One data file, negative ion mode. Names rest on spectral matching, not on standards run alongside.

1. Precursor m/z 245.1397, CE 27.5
59.0139 : 46% "C2H3O2- loss of C10H18O3"
127.1131 : 2%
155.1078 : 4%
157.1236 : 19% "C9H17O2- loss of C3H4O3"
185.1185 : 16% "C10H17O3- loss of C2H4O2"
203.1290 : 100% "C10H19O4- loss of C2H2O"
204.1323 : 4%
245.1395 : 14% "C12H21O5- (precursor)"
Interpretation: The ion is C12H21O5-. Confidence 1.00.

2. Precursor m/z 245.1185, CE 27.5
59.0138 : 1%
83.0142 : 1%
87.0089 : 1%
93.0345 : 1%
103.0554 : 1%
121.0663 : 1% "C8H9O- loss of C7H8O2"
122.0374 : 1%
130.0420 : 1%
131.0501 : 1% "C9H7O- loss of C6H10O2"
158.0374 : 2%
162.0322 : 1%
162.9118 : 1%
164.0424 : 1%
171.0462 : 1%
174.9930 : 1%
175.0404 : 8% "C10H7O3- loss of C5H10"
185.0971 : 5% "C13H13O- loss of C2H4O2"
186.9553 : 1%
189.0925 : 1%
190.0280 : 1%
190.0637 : 22% "C11H10O3-•"
191.0669 : 2%
213.0920 : 8% "C14H13O2- loss of CH4O"
222.0536 : 21%
223.0578 : 1%
230.0589 : 1%
245.1184 : 100% "C15H17O3- (precursor)"
Interpretation: The ion is C15H17O3-. Confidence 1.00.

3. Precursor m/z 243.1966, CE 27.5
57.0346 : 10% "C3H5O- loss of C11H22O2"
59.0138 : 1%
71.0503 : 7% "C4H7O- loss of C10H20O2"
73.0293 : 1%
83.0502 : 1%
84.0218 : 4%
111.0086 : 1%
169.1601 : 4% "C11H21O- loss of C3H6O2"
195.1757 : 1%
197.1913 : 42% "C13H25O- loss of CH2O2"
198.1948 : 2%
207.1755 : 8% "C14H23O- loss of 2 H2O"
225.1129 : 1%
225.1862 : 20% "C14H25O2- loss of H2O"
226.1902 : 1%
241.1814 : 5%
243.1967 : 100% "C14H27O3- (precursor)"
Interpretation: The ion is C14H27O3-. Likely class: Fatty Acyls. Confidence 1.00.

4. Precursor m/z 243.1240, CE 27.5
59.0139 : 100% "C2H3O2- loss of C10H16O3"
139.1130 : 20% "C9H15O- loss of C3H4O4"
163.1129 : 3%
181.1236 : 31% "C11H17O2- loss of CH2O3"
183.1028 : 17% "C10H15O3- loss of C2H4O2"
199.1342 : 11% "C11H19O3- loss of CO2"
225.1131 : 6% "C12H17O4- loss of H2O"
243.1240 : 52% "C12H19O5- (precursor)"
Interpretation: The ion is C12H19O5-. Confidence 1.00.

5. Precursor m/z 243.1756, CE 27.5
57.0345 : 2% "C3H5O- loss of C14H18"
59.0140 : 2%
69.0346 : 2% "C4H5O- loss of C13H18"
81.0347 : 27% "C5H5O- loss of C12H18"
83.0504 : 16% "C5H7O- loss of C12H16"
93.0348 : 2% "C6H5O- loss of C11H18"
95.0505 : 5% "C6H7O- loss of C11H16"
97.0659 : 4% "C6H9O- loss of C11H14"
107.0506 : 3% "C7H7O- loss of C10H16"
107.0867 : 2% "C8H11- loss of C9H12O"
109.0660 : 9% "C7H9O- loss of C10H14"
121.0659 : 2% "C8H9O- loss of C9H14"
121.1024 : 9% "C9H13- loss of C8H10O"
123.0817 : 23% "C8H11O- loss of C9H12"
133.0660 : 2% "C9H9O- loss of C8H14"
133.1024 : 2% "C10H13- loss of C7H10O"
135.0826 : 2% "C9H11O- loss of C8H12"
135.1182 : 2% "C10H15- loss of C7H8O"
137.0972 : 2% "C9H13O- loss of C8H10"
146.0737 : 2%
147.0816 : 2% "C10H11O- loss of C7H12"
147.1181 : 3% "C11H15- loss of C6H8O"
149.0973 : 3% "C10H13O- loss of C7H10"
159.0818 : 2% "C11H11O- loss of C6H12"
161.0974 : 2% "C11H13O- loss of C6H10"
163.1130 : 6% "C11H15O- loss of C6H8"
173.0971 : 2% "C12H13O- loss of C5H10"
175.1127 : 2% "C12H15O- loss of C5H8"
199.1129 : 2% "C14H15O- loss of C3H8"
201.1278 : 1%
201.1655 : 6% "C15H21- loss of C2H2O"
203.1441 : 13% "C14H19O- loss of C3H4"
215.1445 : 5% "C15H19O- loss of C2H4"
225.1655 : 7% "C17H21- loss of H2O"
241.1597 : 4%
243.1757 : 100% "C17H23O- (precursor)"
Interpretation: Ion C17H23O-, likely [M-H]- of C17H24O; structure open. Confidence 0.94.

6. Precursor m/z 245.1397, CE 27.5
59.0139 : 46% "C2H3O2- loss of C10H18O3"
127.1131 : 2%
155.1078 : 4%
157.1236 : 19% "C9H17O2- loss of C3H4O3"
185.1185 : 16% "C10H17O3- loss of C2H4O2"
203.1290 : 100% "C10H19O4- loss of C2H2O"
204.1323 : 4%
245.1395 : 14% "C12H21O5- (precursor)"
Interpretation: The ion is C12H21O5-. Confidence 1.00.

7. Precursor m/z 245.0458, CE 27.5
83.0142 : 4%
93.0347 : 5% "C6H5O- loss of C7H4O4"
107.0141 : 3%
117.0348 : 100% "C8H5O- loss of C5H4O4"
118.0381 : 4%
159.0452 : 2%
173.0611 : 21% "C11H9O2- loss of C2O3"
201.0560 : 34% "C12H9O3- loss of CO2"
202.0598 : 2%
245.0458 : 63% "C13H9O5- (precursor)"
Interpretation: The ion is C13H9O5-. Confidence 1.00.

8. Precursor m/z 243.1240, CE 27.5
71.0503 : 5% "C4H7O- loss of C8H12O4"
97.0297 : 7% "C5H5O2- loss of C7H14O3"
99.0089 : 25% "C4H3O3- loss of C8H16O2"
110.0376 : 2%
125.0973 : 8% "C8H13O- loss of C4H6O4"
142.0270 : 2%
163.1130 : 10% "C11H15O- loss of CH4O4"
181.1236 : 29% "C11H17O2- loss of CH2O3"
197.1189 : 2% "C11H17O3- loss of CH2O2"
199.1342 : 22% "C11H19O3- loss of CO2"
207.1028 : 60% "C12H15O3- loss of 2 H2O"
208.1065 : 2%
225.1134 : 100% "C12H17O4- loss of H2O"
226.1166 : 4%
243.1239 : 95% "C12H19O5- (precursor)"
Interpretation: [M-H]-, C12H20O5, O=C(O)CCCCCCCC(=O)CCC(=O)O, 4-Oxododecanedioic acid [level 2]. Class: Organic acids and derivatives / Keto acids and derivatives. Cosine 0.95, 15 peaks.

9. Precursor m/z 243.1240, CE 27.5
57.0345 : 2%
59.0139 : 62% "C2H3O2- loss of C10H16O3"
71.0505 : 2%
72.9931 : 9% "C2HO3- loss of C10H18O2"
81.0346 : 5% "C5H5O- loss of C7H14O4"
99.0088 : 2%
107.0868 : 4% "C8H11- loss of C4H8O5"
123.0455 : 10% "C7H7O2- loss of C5H12O3"
125.0974 : 2%
139.1129 : 5% "C9H15O- loss of C3H4O4"
155.1086 : 2%
181.1238 : 7% "C11H17O2- loss of CH2O3"
183.1027 : 63% "C10H15O3- loss of C2H4O2"
184.1057 : 3%
199.1345 : 2%
201.1134 : 100% "C10H17O4- loss of C2H2O"
202.1158 : 4%
207.1029 : 5% "C12H15O3- loss of 2 H2O"
225.1142 : 11% "C12H17O4- loss of H2O"
243.1236 : 21% "C12H19O5- (precursor)"
Interpretation: The ion is C12H19O5-. Confidence 1.00.

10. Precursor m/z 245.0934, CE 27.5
58.0298 : 25% "C2H4NO- loss of C11H9NO2"
59.0138 : 3%
70.0299 : 19% "C3H4NO- loss of C10H9NO2"
72.0092 : 7% "C2H2NO2- loss of C11H11NO"
72.0455 : 5% "C3H6NO- loss of C10H7NO2"
74.0248 : 100% "C2H4NO2- glycinate"
98.0249 : 24% "C4H4NO2- loss of C9H9NO"
116.0357 : 33% "C4H6NO3- loss of C9H7N"
116.0508 : 38% "C8H6N- loss of C5H7NO3"
130.0663 : 5% "C9H8N- loss of C4H5NO3"
142.0666 : 10% "C10H8N- loss of C3H5NO3"
159.0929 : 6% "C10H11N2- loss of C3H2O3"
165.0920 : 2%
186.0559 : 4% "C11H8NO2- loss of C2H5NO"
201.1036 : 13% "C12H13N2O- loss of CO2"
203.0829 : 100% "C11H11N2O2- loss of C2H2O"
204.0862 : 4%
245.0934 : 85% "C13H13N2O3- (precursor)"
Interpretation: [M-H]-, C13H14N2O3, CC(=O)NC(Cc1c[nH]c2ccccc12)C(=O)O, N-Acetyltryptophan [level 2]. Compound class: Organic acids and derivatives / Carboxylic acids and derivatives. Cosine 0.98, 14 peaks.

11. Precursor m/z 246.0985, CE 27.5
59.0139 : 2%
66.0349 : 3%
71.0139 : 24% "C3H3O2- loss of C7H13NO4"
74.0248 : 100% "C2H4NO2- loss of C8H12O4"
75.0088 : 5% "C2H3O3- loss of C8H13NO3"
88.0405 : 73% "C3H6NO2- loss of C7H10O4"
96.9930 : 3%
114.0198 : 2%
115.0039 : 45% "C4H3O4- loss of C6H13NO2"
130.0877 : 76% "C6H12NO2- loss of C4H4O4"
131.0717 : 69% "C6H11O3- loss of C4H5NO3"
132.0306 : 4%
202.1088 : 67% "C9H16NO4- loss of CO2"
228.0882 : 6% "C10H14NO5- loss of H2O"
246.0984 : 85% "C10H16NO6- (precursor)"
Interpretation: The ion is C10H16NO6-. Likely class: Carboxylic acids and derivatives. Confidence 1.00.

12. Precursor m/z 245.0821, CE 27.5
57.0345 : 2% "C3H5O- loss of C11H8O3"
81.0347 : 5% "C5H5O- loss of C9H8O3"
93.0347 : 1%
95.0505 : 4% "C6H7O- loss of C8H6O3"
97.0296 : 2% "C5H5O2- loss of C9H8O2"
109.0296 : 8% "C6H5O2- loss of C8H8O2"
121.0298 : 3% "C7H5O2- loss of C7H8O2"
123.0454 : 6% "C7H7O2- loss of C7H6O2"
135.0455 : 1%
139.0403 : 1%
146.0376 : 3%
147.0453 : 3% "C9H7O2- loss of C5H6O2"
149.0247 : 2% "C8H5O3- loss of C6H8O"
157.0664 : 2% "C11H9O- loss of C3H4O3"
158.0373 : 1%
159.0453 : 9% "C10H7O2- loss of C4H6O2"
160.0532 : 3%
161.0611 : 12% "C10H9O2- loss of C4H4O2"
162.0327 : 2%
173.0610 : 4% "C11H9O2- loss of C3H4O2"
174.0325 : 3%
175.0403 : 9% "C10H7O3- loss of C4H6O"
175.0766 : 8% "C11H11O2- loss of C3H2O2"
185.0611 : 3% "C12H9O2- loss of C2H4O2"
187.0403 : 16% "C11H7O3- loss of C3H6O"
188.0482 : 13% "C11H8O3-•"
199.0765 : 3% "C13H11O2- loss of CH2O2"
201.0557 : 3% "C12H9O3- loss of C2H4O"
202.0637 : 6% "C12H10O3-•"
203.0716 : 35% "C12H11O3- loss of C2H2O"
204.0751 : 2%
212.0478 : 4%
217.0870 : 2% "C13H13O3- loss of CO"
227.0715 : 7% "C14H11O3- loss of H2O"
230.0583 : 3%
245.0820 : 100% "C14H13O4- (precursor)"
Interpretation: The ion is C14H13O4-. Confidence 1.00.

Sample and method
Source given for the study: Rhynchosia volubilis
Acquired on: Q Exactive
Dataset: Reference metabolome of Rhynchosia volubilis, several tissues, redundant spectra removed
